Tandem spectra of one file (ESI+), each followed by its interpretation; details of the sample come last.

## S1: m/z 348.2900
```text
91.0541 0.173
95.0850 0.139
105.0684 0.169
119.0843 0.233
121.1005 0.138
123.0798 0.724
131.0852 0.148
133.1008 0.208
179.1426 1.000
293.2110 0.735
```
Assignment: Ion formula C22H38NO2+; adduct and structure open. Estimated probability 0.99. tR 7.7 min.
Peak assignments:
- 91.0541: C7H7+
- 95.0850: C7H11+
- 121.1005: C9H13+
- 123.0798: C8H11O+
- 131.0852: C10H11+
- 133.1008: C10H13+
- 179.1426: C12H19O+

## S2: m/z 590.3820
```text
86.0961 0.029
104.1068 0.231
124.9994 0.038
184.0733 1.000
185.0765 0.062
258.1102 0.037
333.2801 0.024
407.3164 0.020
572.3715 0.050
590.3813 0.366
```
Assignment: C30H57NO8P+; most likely C30H56NO8P as [M+H]+. No structure assigned. Class: Glycerophospholipids. Estimated probability 0.98. tR 7.4 min.
Candidates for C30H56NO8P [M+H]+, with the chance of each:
- CCCCCc1oc(CCCCCCCCCCC(=O)OCC(O)COP(=O)([O-])OCC[N+](C)(C)C)c(C)c1C (in silico) (0.13)
- CCCCCc1oc(CCCCCCCCCCC(=O)OC(CO)COP(=O)([O-])OCC[N+](C)(C)C)c(C)c1C (in silico) (0.07)
- none of these (0.80)
Peak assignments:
- 104.1068: C5H14NO+
- 572.3715: C30H55NO7P+
- 590.3813: C30H57NO8P+ precursor

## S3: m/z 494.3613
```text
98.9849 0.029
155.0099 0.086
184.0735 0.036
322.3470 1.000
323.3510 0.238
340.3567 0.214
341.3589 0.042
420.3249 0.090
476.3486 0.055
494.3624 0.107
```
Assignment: [M+H]+ of LPE O-20:1, C25H52NO6P; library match, given at the level the spectrum supports. Class: ether lysophosphatidylethanolamine. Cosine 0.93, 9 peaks. tR 8.4 min.
Peak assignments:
- 155.0099: C3H8O5P+
- 322.3470: C22H44N+
- 340.3567: C22H46NO+
- 420.3249: C22H47NO4P+
- 476.3486: C25H51NO5P+
- 494.3624: C25H53NO6P+ precursor

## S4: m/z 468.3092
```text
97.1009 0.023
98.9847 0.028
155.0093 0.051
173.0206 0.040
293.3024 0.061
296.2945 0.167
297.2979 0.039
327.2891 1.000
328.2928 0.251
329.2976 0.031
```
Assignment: Level 3: LPE 17:0 | C22H46NO7P | [M+H]+. tR 7.3 min.
Peak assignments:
- 155.0093: C3H8O5P+
- 296.2945: C19H38NO+
- 327.2891: C20H39O3+

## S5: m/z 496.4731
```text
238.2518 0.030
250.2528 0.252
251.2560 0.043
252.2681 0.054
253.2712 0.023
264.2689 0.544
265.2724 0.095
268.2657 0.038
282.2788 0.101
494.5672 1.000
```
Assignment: ceramide; Cer 31:1;O2; C31H61NO3; [M+H]+. tR 10.5 min.
Peak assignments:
- 250.2528: C17H32N+
- 252.2681: C17H34N+
- 264.2689: C18H34N+
- 282.2788: C18H36NO+

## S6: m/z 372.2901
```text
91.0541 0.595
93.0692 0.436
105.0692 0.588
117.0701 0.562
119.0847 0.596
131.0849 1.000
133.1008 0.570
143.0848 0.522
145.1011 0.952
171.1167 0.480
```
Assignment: Ion formula C24H38NO2+; adduct and structure open. Estimated probability 1.00. tR 7.7 min.
Peak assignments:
- 91.0541: C7H7+
- 93.0692: C7H9+
- 105.0692: C8H9+
- 117.0701: C9H9+
- 119.0847: C9H11+
- 131.0849: C10H11+
- 133.1008: C10H13+
- 143.0848: C11H11+
- 145.1011: C11H13+
- 171.1167: C13H15+

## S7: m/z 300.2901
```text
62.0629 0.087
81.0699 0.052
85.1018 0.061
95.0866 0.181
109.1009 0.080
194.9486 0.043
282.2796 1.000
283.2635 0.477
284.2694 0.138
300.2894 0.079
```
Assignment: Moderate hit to Palmitoylethanolamide, CCCCCCCCCCCCCCCC(=O)NCCO; C18H37NO2 as [M+H]+. The formula is firmer than the structure. Chain, branch and double-bond positions are not determined. (Organic acids and derivatives / Carboximidic acids and derivatives). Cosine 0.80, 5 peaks. tR 8.0 min.
Peak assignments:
- 85.1018: C6H13+
- 282.2796: C18H36NO+
- 283.2635: C18H35O2+
- 300.2894: C18H38NO2+ precursor

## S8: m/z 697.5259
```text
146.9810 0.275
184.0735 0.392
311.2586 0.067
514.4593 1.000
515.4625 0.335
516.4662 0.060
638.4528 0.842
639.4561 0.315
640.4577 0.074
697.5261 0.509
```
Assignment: C37H75N2NaO6P+; most likely C37H75N2O6P as [M+Na]+. No structure assigned. Class: Sphingolipids. Estimated probability 0.98. tR 9.7 min.
Peak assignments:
- 146.9810: C2H5NaO4P+
- 638.4528: C34H66NNaO6P+
- 697.5261: C37H75N2NaO6P+ precursor

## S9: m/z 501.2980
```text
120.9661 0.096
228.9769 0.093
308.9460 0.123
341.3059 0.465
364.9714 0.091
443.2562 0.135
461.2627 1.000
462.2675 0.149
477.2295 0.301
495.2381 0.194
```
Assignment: Not annotated. tR 7.6 min.

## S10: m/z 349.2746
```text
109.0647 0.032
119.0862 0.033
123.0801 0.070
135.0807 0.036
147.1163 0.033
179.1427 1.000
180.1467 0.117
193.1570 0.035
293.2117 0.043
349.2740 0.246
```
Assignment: Ion formula C22H37O3+; adduct and structure open. Estimated probability 1.00. tR 7.7 min.
Peak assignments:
- 123.0801: C8H11O+
- 179.1427: C12H19O+
- 293.2117: C18H29O3+
- 349.2740: C22H37O3+ precursor

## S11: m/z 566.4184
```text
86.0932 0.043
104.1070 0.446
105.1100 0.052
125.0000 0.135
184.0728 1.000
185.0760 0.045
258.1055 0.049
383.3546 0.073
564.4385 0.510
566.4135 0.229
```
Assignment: LPC 21:0, C29H60NO7P, [M+H]+; lysophosphatidylcholine by its class-specific fragments. tR 8.7 min.
Peak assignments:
- 104.1070: C5H14NO+
- 125.0000: C2H6O4P+
- 566.4135: C29H61NO7P+ precursor

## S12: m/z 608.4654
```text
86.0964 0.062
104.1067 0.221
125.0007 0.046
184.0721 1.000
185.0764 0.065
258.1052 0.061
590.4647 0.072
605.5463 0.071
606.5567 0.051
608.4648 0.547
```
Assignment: [M+H]+ of LPC 24:0, C32H66NO7P (rule-based lipid annotation). tR 10.1 min.
Peak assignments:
- 86.0964: C5H12N+
- 104.1067: C5H14NO+
- 608.4648: C32H67NO7P+ precursor

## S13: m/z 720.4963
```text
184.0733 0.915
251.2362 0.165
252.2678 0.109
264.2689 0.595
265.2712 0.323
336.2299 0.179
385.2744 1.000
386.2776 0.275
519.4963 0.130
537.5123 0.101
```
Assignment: Ion formula C41H71NO7P+; adduct and structure open. Class: Glycerophospholipids. Estimated probability 0.95. tR 10.3 min.
Peak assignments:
- 251.2362: C17H31O+
- 252.2678: C17H34N+
- 264.2689: C18H34N+
- 336.2299: C16H35NO4P+
- 385.2744: C25H37O3+

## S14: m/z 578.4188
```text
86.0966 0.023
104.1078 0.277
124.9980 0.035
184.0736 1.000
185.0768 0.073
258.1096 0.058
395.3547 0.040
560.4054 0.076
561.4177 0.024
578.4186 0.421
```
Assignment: [M+H]+ of LPC 22:1, C30H60NO7P (rule-based lipid annotation). tR 8.4 min.
Peak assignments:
- 104.1078: C5H14NO+
- 258.1096: C8H21NO6P+
- 560.4054: C30H59NO6P+
- 578.4186: C30H61NO7P+ precursor

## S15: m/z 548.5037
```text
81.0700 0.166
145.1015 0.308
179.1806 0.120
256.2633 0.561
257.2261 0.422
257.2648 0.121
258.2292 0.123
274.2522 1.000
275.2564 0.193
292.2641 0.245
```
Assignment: C35H66NO3+; most likely C35H65NO3 as [M+H]+. No structure assigned. Class: Sphingolipids. Estimated probability 0.98. tR 10.9 min.
Peak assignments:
- 81.0700: C6H9+
- 145.1015: C11H13+
- 256.2633: C16H34NO+
- 257.2261: C19H29+
- 274.2522: C19H32N+
- 292.2641: C19H34NO+

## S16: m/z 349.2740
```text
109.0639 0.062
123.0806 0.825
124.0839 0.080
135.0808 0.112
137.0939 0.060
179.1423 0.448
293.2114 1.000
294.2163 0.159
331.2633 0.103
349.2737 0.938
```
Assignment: Ion formula C22H37O3+; adduct and structure open. Estimated probability 0.99. tR 8.7 min.
Peak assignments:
- 109.0639: C7H9O+
- 123.0806: C8H11O+
- 135.0808: C9H11O+
- 179.1423: C12H19O+
- 293.2114: C18H29O3+
- 331.2633: C22H35O2+
- 349.2737: C22H37O3+ precursor

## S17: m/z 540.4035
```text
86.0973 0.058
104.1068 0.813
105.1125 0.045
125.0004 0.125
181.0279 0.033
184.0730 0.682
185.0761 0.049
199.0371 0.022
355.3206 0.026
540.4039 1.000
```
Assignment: C27H59NO7P+; most likely C27H58NO7P as [M+H]+. No structure assigned. Class: Glycerophospholipids. Estimated probability 0.97. tR 7.6 min.
Candidates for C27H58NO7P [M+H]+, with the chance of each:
- CCCCCCCCCCCCCCCCC(COCC(O)COP(=O)([O-])OCC[N+](C)(C)C)OC (in silico) (0.12)
- CCCCCCCCCCCCCCCCCC(O)COCC(O)COP(=O)([O-])OCC[N+](C)(C)C (in silico) (0.04)
- none of these (0.84)
Peak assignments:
- 86.0973: C5H12N+
- 104.1068: C5H14NO+
- 125.0004: C2H6O4P+
- 540.4039: C27H59NO7P+ precursor

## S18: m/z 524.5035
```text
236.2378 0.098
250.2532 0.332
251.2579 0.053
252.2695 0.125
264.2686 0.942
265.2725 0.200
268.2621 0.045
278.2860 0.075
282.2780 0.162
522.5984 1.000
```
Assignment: Cer 33:1;O2, C33H65NO3, [M+H]+; ceramide by its class-specific fragments. tR 11.1 min.
Peak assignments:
- 236.2378: C16H30N+
- 250.2532: C17H32N+
- 264.2686: C18H34N+
- 268.2621: C17H34NO+
- 282.2780: C18H36NO+

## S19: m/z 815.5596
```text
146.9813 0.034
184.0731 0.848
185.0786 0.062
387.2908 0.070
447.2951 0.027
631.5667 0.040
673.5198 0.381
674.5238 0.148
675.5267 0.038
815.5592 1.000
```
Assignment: Not annotated. tR 10.3 min.

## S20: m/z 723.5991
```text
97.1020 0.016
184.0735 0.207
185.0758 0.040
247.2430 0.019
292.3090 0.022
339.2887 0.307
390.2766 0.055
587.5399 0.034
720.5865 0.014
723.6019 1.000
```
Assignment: Not annotated. tR 9.6 min.

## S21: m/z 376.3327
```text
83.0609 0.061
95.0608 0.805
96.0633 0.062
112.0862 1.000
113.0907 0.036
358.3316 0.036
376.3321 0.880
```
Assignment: C23H42N3O+; most likely C23H41N3O as [M+H]+. No structure assigned. Class: Fatty Acyls. Estimated probability 0.98. tR 7.2 min.
Peak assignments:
- 83.0609: C4H7N2+
- 95.0608: C5H7N2+
- 112.0862: C5H10N3+
- 376.3321: C23H42N3O+ precursor

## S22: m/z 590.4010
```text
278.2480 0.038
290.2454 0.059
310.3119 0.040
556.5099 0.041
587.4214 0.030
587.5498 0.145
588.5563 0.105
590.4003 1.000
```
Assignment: No annotation. tR 10.8 min.

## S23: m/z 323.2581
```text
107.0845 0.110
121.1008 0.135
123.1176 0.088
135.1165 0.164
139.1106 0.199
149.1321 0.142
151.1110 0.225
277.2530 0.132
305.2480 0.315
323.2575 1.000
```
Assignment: C20H35O3+; most likely C20H34O3 as [M+H]+. No structure assigned. Estimated probability 0.98. tR 8.7 min.
Candidates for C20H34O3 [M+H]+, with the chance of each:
- CCCc1oc(CCCCCCCCCCC(=O)O)c(C)c1C (0.47)
- CC1=C(CCC(C)CCCC(C)CC(=O)O)C(C)(C)CCC1=O (0.04)
- none of these (0.49)
Peak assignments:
- 107.0845: C8H11+
- 121.1008: C9H13+
- 123.1176: C9H15+
- 135.1165: C10H15+
- 139.1106: C9H15O+
- 149.1321: C11H17+
- 151.1110: C10H15O+
- 277.2530: C19H33O+
- 305.2480: C20H33O2+
- 323.2575: C20H35O3+ precursor

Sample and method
Source given for the study: food metagenome
Acquired on: maXis
Extract: ethanol
Material: food and beverage
Method: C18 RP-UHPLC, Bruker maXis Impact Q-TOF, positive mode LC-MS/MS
Study: Global Foodomics dataset 3500
